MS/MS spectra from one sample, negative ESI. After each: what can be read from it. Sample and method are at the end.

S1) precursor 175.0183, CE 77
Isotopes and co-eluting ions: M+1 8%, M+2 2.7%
175.018; 819 (C5H7N2O3S- precursor)
156.944; 65
154.947; 35
115.921; 32
113.025; 23
85.029; 21
81.046; 79 (C4H5N2- (loss of CH2O3S))
79.957; 1000
76.970; 21
59.014; 22
45.993; 25
ID: C5H7N2O3S-; most likely C5H8N2O3S as [M-H]-. No structure assigned. (p = 0.99). Retention time: 1.9 min.
Possible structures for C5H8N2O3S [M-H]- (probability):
  0.14 Cc1nccn1CS(=O)(=O)O (in silico)
  0.03 Cn1ccnc1CS(=O)(=O)O (in silico)
  0.83 other

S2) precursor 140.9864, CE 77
140.986; 242 (C2H5O5S- precursor)
122.976; 426 (C2H3O4S- (loss of H2O))
94.981; 96 (CH3O3S- (loss of CH2O2))
79.957; 251
59.014; 1000 (C2H3O2- (loss of H2O3S))
ID: Composition C2H5O5S-; not identified further. (p = 1.00). Retention time: 1.9 min.

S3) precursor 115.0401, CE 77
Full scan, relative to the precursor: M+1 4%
115.040; 918 (C5H7O3- precursor)
97.931; 171
87.045; 59 (C4H7O2- (loss of CO))
87.009; 142 (C3H3O3- (loss of C2H4))
87.000; 153
72.017; 57
71.050; 59 (C4H7O- (loss of CO2))
71.014; 1000 (C3H3O2- (loss of C2H4O))
62.907; 34
59.014; 57 (C2H3O2- (loss of C3H4O))
45.925; 40
44.998; 71 (CHO2- (loss of C4H6O))
43.019; 115 (C2H3O- (loss of C3H4O2))
43.010; 487
42.007; 396
41.999; 52
41.003; 248 (C2HO- (loss of C3H6O2))
ID: Composition C5H7O3-; not identified further. (p = 1.00). Retention time: 1.9 min.

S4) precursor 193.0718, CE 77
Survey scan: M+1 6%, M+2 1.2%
176.023; 59
163.027; 149
148.956; 89
148.028; 26
146.863; 80
111.020; 228
94.981; 39
90.924; 23
76.970; 37
59.014; 1000 (C2H3O2-)
ID: Composition C7H13O6-; not identified further. (p = 0.99). Retention time: 1.9 min.

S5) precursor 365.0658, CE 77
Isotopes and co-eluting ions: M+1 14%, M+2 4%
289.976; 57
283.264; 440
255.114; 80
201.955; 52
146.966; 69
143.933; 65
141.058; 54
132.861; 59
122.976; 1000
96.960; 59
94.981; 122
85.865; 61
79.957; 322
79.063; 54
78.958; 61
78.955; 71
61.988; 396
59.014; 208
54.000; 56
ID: Unknown. Retention time: 1.9 min.

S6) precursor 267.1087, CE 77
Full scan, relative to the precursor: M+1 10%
206.769; 24
122.976; 48
91.040; 916 (C3H7O3-)
89.025; 127 (C3H5O3-)
79.957; 77
71.014; 35
61.988; 83
59.014; 1000 (C2H3O2-)
ID: Ion formula probably C10H19O8-. (p = 0.67). Retention time: 1.9 min.

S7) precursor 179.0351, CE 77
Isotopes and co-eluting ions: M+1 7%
179.035; 391 (C9H7O4- precursor)
138.032; 139 (C7H6O3-•)
136.040; 102
121.030; 374 (C7H5O2- (loss of C2H2O2))
108.022; 256 (C6H4O2-•)
107.050; 736 (C7H7O- (loss of C2O3))
106.043; 104 (C7H6O-•)
94.030; 95
88.878; 72
88.036; 77
87.009; 127 (C3H3O3- (loss of C6H4O))
80.965; 97
71.014; 119 (C3H3O2-)
68.996; 203
61.988; 89
59.014; 1000 (C2H3O2-)
ID: C9H7O4-; most likely C9H8O4 as [M-H]-. No structure assigned. (p = 0.97). Retention time: 1.9 min.
Possible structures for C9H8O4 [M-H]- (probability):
  0.16 4-Hydroxyphenylpyruvate, O=C(O)C(=O)Cc1ccc(O)cc1
  0.04 2-(2-formyloxyphenyl)acetic acid, O=COc1ccccc1CC(=O)O
  0.03 3-(3-hydroxyphenyl)-2-oxopropanoic acid, O=C(O)C(=O)Cc1cccc(O)c1
  0.77 other

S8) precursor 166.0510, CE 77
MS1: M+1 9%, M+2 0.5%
166.051; 779 (C8H8NO3- precursor)
138.056; 1000 (C7H8NO2- (loss of CO))
136.041; 98 (C7H6NO2- (loss of CH2O))
120.046; 37 (C7H6NO- (loss of CH2O2))
108.046; 743 (C6H6NO- (loss of C2H2O2))
92.051; 26 (C6H6N- (loss of C2H2O3))
79.019; 46 (C5H3O- (loss of C3H5NO2))
65.003; 21 (C4HO-)
ID: [M-H]-, C8H9NO3, Cc1ncc(CO)c(C=O)c1O, Pyridoxal [level 2]. Retention time: 2.0 min.

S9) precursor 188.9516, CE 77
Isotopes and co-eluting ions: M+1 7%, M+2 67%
188.952; 41 (C7H3Cl2O2- precursor)
148.918; 24
144.962; 1000 (C6H3Cl2- (loss of CO2))
122.850; 21
109.030; 27
106.055; 21
79.957; 31
62.927; 23
59.014; 36
53.991; 22
43.043; 22
ID: C7H3Cl2O2-; most likely C7H4Cl2O2 as [M-H]-. No structure assigned. (p = 0.97). Retention time: 2.0 min.
Possible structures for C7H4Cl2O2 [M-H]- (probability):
  0.35 2,4-Dichlorobenzoic acid, O=C(O)c1ccc(Cl)cc1Cl
  0.11 2,6-dichlorobenzoic acid, O=C(O)c1c(Cl)cccc1Cl
  0.05 2,5-dichlorobenzoic acid, O=C(O)c1cc(Cl)ccc1Cl
  0.04 3,4-dichlorobenzoic acid, O=C(O)c1ccc(Cl)c(Cl)c1
  0.04 2,3-dichlorobenzoic acid, O=C(O)c1cccc(Cl)c1Cl
  0.41 other

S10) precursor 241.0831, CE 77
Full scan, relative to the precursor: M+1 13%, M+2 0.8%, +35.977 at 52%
241.083; 1000 (C10H13N2O5- precursor)
225.000; 25
198.077; 39 (C9H12NO4- (loss of HNCO))
151.051; 294 (C7H7N2O2- (loss of C3H6O3))
125.036; 185 (C5H5N2O2-)
79.986; 24
79.958; 24
59.014; 27 (C2H3O2-)
ID: Composition C10H13N2O5-; not identified further. (p = 1.00). Retention time: 2.0 min.

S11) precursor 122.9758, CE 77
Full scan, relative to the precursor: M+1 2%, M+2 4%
122.976; 1000 (C2H3O4S- precursor)
94.981; 441 (CH3O3S- (loss of CO))
79.957; 918
64.970; 29
44.998; 21
ID: C2H3O4S-; most likely C2H4O4S as [M-H]-. No structure assigned. (p = 1.00). Retention time: 2.0 min.
Possible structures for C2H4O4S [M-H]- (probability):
  0.48 Sulfoacetaldehyde, O=CCS(=O)(=O)O
  0.04 oxirane-2-sulfonic acid, O=S(=O)(O)C1CO1
  0.48 other

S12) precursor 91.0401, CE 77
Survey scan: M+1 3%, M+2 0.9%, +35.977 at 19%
91.040; 268 (C3H7O3- precursor)
89.024; 285
72.993; 117
71.014; 108
59.014; 1000 (C2H3O2- (loss of CH4O))
58.006; 149
44.998; 267 (CHO2- (loss of C2H6O))
ID: Composition C3H7O3-; not identified further. (p = 1.00). Retention time: 2.0 min.

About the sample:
Species: Mus musculus
Mass spectrometer: Thermo orbitrap exploris 240
Sample metadata: treatment: 13C-labelled BCAA (Leu, Ile, Val) tracer; time: 24 h; genotype: control (empty vector); material: differentiated brown adipocytes; Cell; chromatography: HILIC; ACQUITY UPLC BEH Amide (100 × 2.1mm, 1.7um)
Dataset: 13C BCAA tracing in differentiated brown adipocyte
